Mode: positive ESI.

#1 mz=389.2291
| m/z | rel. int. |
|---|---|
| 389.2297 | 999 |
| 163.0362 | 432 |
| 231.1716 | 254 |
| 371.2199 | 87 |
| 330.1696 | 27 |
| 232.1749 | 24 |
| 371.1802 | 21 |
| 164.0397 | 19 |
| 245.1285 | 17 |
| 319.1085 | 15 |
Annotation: C21H34NaO5+; most likely C21H34O5 as [M+Na]+. No structure assigned. Class: Prenol lipids. RT 289 s.
Fragment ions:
- 389.2297 C21H34NaO5+ precursor
- 371.2199 C21H32NaO4+ loss of H2O
- 231.1716 C14H24NaO+
- 163.0362 C7H8NaO3+

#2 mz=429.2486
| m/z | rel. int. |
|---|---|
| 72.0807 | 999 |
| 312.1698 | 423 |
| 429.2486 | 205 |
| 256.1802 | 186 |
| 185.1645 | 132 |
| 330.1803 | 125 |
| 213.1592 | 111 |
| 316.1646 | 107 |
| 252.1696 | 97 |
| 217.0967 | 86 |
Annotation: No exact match. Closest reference: Tentoxin, CC(C)CC1NC(=O)C(C)N(C)C(=O)CNC(=O)C(=Cc2ccccc2)N(C)C1=O ([M+H]+ 415.2340), shifted by +14.0157 (+CH2). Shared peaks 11, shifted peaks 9. Likely C23H32N4O4, observed as [M+H]+. The link is tentative. RT 291 s.
Fragment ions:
- 429.2486 C23H33N4O4+ precursor
- 330.1803 C18H24N3O3+ loss of C5H9NO
- 316.1646 C17H22N3O3+
- 312.1698 C18H22N3O2+
- 256.1802 C16H22N3+
- 252.1696 C13H22N3O2+
- 217.0967 C12H13N2O2+
- 213.1592 C11H21N2O2+
- 185.1645 C10H21N2O+
- 72.0807 C4H10N+

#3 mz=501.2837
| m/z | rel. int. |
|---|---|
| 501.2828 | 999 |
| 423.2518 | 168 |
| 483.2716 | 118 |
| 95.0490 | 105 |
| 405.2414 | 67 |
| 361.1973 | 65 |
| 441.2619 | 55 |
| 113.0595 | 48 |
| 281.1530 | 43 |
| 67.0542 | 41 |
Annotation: Formula only (level 4): ion C29H41O7+; adduct uncertain. RT 292 s.
Fragment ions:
- 501.2828 C29H41O7+ precursor
- 483.2716 C29H39O6+ loss of H2O
- 441.2619 C27H37O5+ loss of C2H4O2
- 423.2518 C27H35O4+ loss of C2H6O3
- 405.2414 C27H33O3+ loss of C2H8O4
- 281.1530 C19H21O2+
- 113.0595 C6H9O2+
- 95.0490 C6H7O+
- 67.0542 C5H7+

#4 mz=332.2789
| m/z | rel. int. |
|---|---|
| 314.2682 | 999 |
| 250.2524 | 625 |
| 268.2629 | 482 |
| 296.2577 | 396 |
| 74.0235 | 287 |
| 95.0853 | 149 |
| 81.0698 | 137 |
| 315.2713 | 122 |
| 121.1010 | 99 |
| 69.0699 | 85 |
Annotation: C18H38NO4+; most likely C18H37NO4 as [M+H]+. No structure assigned. Class: Fatty Acyls. RT 292 s.
Ranked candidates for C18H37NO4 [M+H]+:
- Simplifungin, CCCCCCC(O)CCCCCCCCC(O)C(N)C(=O)O 0.10
- CCCCCCCCCCCCCC(O)CC(O)C(N)C(=O)O (in silico) 0.03
- other 0.87
Fragment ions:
- 314.2682 C18H36NO3+ loss of H2O
- 296.2577 C18H34NO2+ loss of 2 H2O
- 268.2629 C17H34NO+ loss of CH2O2 + H2O
- 250.2524 C17H32N+ loss of CH6O4
- 95.0853 C7H11+
- 81.0698 C6H9+
- 74.0235 C2H4NO2+
- 69.0699 C5H9+

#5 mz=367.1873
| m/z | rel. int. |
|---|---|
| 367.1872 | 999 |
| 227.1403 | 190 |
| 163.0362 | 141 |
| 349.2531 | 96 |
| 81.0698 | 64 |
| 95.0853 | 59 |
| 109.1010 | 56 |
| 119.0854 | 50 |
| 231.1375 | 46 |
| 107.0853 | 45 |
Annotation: C21H28NaO4+; most likely C21H28O4 as [M+Na]+. No structure assigned. RT 295 s.
Fragment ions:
- 367.1872 C21H28NaO4+ precursor
- 231.1375 C15H19O2+
- 227.1403 C14H20NaO+
- 163.0362 C7H8NaO3+
- 119.0854 C9H11+
- 109.1010 C8H13+
- 107.0853 C8H11+
- 95.0853 C7H11+
- 81.0698 C6H9+

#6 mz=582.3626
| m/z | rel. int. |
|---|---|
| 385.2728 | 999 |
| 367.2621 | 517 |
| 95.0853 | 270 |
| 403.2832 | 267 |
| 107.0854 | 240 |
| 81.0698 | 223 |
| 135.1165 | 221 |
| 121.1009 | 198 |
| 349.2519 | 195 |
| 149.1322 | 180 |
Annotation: C31H52NO9+; most likely C31H48O9 as [M+NH4]+. No structure assigned. RT 295 s.
Fragment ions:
- 403.2832 C25H39O4+
- 385.2728 C25H37O3+
- 149.1322 C11H17+
- 135.1165 C10H15+
- 107.0854 C8H11+
- 95.0853 C7H11+
- 81.0698 C6H9+

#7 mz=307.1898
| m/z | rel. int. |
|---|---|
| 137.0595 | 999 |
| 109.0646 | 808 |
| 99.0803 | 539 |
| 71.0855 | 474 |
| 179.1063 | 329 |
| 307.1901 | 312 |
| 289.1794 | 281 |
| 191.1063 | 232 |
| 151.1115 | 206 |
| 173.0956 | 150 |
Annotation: Ion formula C18H27O4+; adduct and structure open. RT 295 s.
Fragment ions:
- 307.1901 C18H27O4+ precursor
- 289.1794 C18H25O3+ loss of H2O
- 191.1063 C12H15O2+
- 179.1063 C11H15O2+
- 173.0956 C12H13O+
- 151.1115 C10H15O+
- 137.0595 C8H9O2+
- 109.0646 C7H9O+
- 99.0803 C6H11O+
- 71.0855 C5H11+

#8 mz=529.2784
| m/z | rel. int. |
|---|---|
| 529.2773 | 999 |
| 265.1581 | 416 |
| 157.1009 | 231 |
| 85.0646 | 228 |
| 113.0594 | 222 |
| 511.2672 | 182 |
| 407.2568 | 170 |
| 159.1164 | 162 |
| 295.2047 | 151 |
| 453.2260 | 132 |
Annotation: Ion formula C30H41O8+; adduct and structure open. RT 296 s.
Fragment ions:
- 529.2773 C30H41O8+ precursor
- 511.2672 C30H39O7+ loss of H2O
- 453.2260 C27H33O6+ loss of C3H8O2
- 407.2568 C27H35O3+
- 295.2047 C21H27O+
- 265.1581 C19H21O+
- 159.1164 C12H15+
- 157.1009 C12H13+
- 113.0594 C6H9O2+
- 85.0646 C5H9O+

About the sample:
Organism or sample type: Alternaria
MS platform: Q Exactive
Preparation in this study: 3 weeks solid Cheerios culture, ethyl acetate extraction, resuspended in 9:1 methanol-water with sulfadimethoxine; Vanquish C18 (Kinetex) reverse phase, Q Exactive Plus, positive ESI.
Extract: ethyl acetate
Time: 3 weeks
Material: fungal culture extract
Method: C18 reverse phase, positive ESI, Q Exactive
Title: Chemical and Genetic Fungal Diversity
MassIVE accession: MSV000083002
